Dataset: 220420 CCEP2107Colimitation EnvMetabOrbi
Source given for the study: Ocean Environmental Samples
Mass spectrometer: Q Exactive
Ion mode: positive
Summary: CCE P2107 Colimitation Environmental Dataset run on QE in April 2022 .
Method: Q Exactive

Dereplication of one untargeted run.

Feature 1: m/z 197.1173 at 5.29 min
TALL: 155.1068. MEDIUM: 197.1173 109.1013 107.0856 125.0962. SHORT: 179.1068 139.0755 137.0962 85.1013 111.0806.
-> Main product ions: 155.1068 C9H15O2+, 109.1013 C8H13+, 107.0856 C8H11+. The ion is C11H17O3+. Confidence 1.00.

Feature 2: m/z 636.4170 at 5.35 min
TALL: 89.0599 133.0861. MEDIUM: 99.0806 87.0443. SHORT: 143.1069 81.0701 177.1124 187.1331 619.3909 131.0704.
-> Assigned ions: 99.0806 C6H11O+, 89.0599 C4H9O2+. C28H62NO14+; most likely C28H58O14 as [M+NH4]+. No structure assigned. Confidence 0.99.

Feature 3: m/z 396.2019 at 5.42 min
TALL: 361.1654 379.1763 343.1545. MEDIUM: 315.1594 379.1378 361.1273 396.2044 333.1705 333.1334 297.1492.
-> The ion is C20H30NO7+. Confidence 1.00.

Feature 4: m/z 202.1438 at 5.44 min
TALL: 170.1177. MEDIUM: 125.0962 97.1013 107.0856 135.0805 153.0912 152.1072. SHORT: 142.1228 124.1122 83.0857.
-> Main product ions: 170.1177 C9H16NO2+, 125.0962 C8H13O+. The ion is C10H20NO3+. Class: Fatty Acyls. Confidence 1.00.

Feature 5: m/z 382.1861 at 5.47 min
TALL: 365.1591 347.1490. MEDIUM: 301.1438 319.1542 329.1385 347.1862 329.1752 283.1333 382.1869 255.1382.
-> The ion is C19H28NO7+. Confidence 1.00.

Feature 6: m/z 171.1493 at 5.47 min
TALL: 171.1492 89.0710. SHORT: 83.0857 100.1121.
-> C9H19N2O+; most likely C9H18N2O as [M+H]+. No structure assigned. Confidence 0.94.
Possible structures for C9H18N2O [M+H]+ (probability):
2-amino-N-cyclohexylpropanamide, CC(N)C(=O)NC1CCCCC1 (8%)
2-(methylamino)-N-(1-methylcyclopentyl)acetamide, CNCC(=O)NC1(C)CCCC1 (4%)
1-Cyclohexyl-3-ethylurea, CCNC(=O)NC1CCCCC1 (4%)
none of these (84%)

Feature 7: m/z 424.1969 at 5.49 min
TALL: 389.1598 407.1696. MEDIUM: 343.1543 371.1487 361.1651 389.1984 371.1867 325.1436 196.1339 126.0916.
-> The ion is C21H30NO8+. Confidence 0.99.

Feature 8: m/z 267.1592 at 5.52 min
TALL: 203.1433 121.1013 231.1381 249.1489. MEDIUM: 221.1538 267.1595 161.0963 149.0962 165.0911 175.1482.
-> Fragment formulas: 249.1489 C15H21O3+, 231.1381 C15H19O2+, 203.1433 C14H19O+. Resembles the [M+H]+ spectrum of parthenolide (C=C1C(=O)OC2C1CCC(C)=CCCC1(C)OC21, m/z 249.1485); the precursor differs by +H2O. Ion formula C15H23O4+. The scaffold is a hypothesis.

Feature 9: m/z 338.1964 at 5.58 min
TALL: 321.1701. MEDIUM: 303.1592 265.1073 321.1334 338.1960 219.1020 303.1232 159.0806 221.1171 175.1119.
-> Peaks explained: 321.1701 C18H25O5+, 303.1592 C18H23O4+, 265.1073 C14H17O5+. The ion is C18H28NO5+. Confidence 1.00.

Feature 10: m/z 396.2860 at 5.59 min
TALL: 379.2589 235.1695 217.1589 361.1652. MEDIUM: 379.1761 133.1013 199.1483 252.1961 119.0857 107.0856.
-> No confident match or formula.

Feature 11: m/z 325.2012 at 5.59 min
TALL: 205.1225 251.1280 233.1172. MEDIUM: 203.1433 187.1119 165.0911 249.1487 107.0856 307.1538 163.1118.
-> The ion is C18H29O5+. Confidence 0.99.

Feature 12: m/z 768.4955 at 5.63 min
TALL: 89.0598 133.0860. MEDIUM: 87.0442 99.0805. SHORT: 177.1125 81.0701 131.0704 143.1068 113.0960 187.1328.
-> Peaks explained: 89.0598 C4H9O2+, 87.0442 C4H7O2+. C34H74NO17+; most likely C34H70O17 as [M+NH4]+. No structure assigned. Class: Organooxygen compounds. Confidence 0.92.
Possible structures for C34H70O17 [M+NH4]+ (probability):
CCC(CO)(COCCOCCOCCOCCOCCOCCOCCO)COCCOCCOCCOCCOCCOCCOCCO (in silico) (7%)
CCC(COCCOCCOCCOCCO)(COCCOCCOCCOCCOCCO)COCCOCCOCCOCCOCCO (in silico) (4%)
none of these (89%)
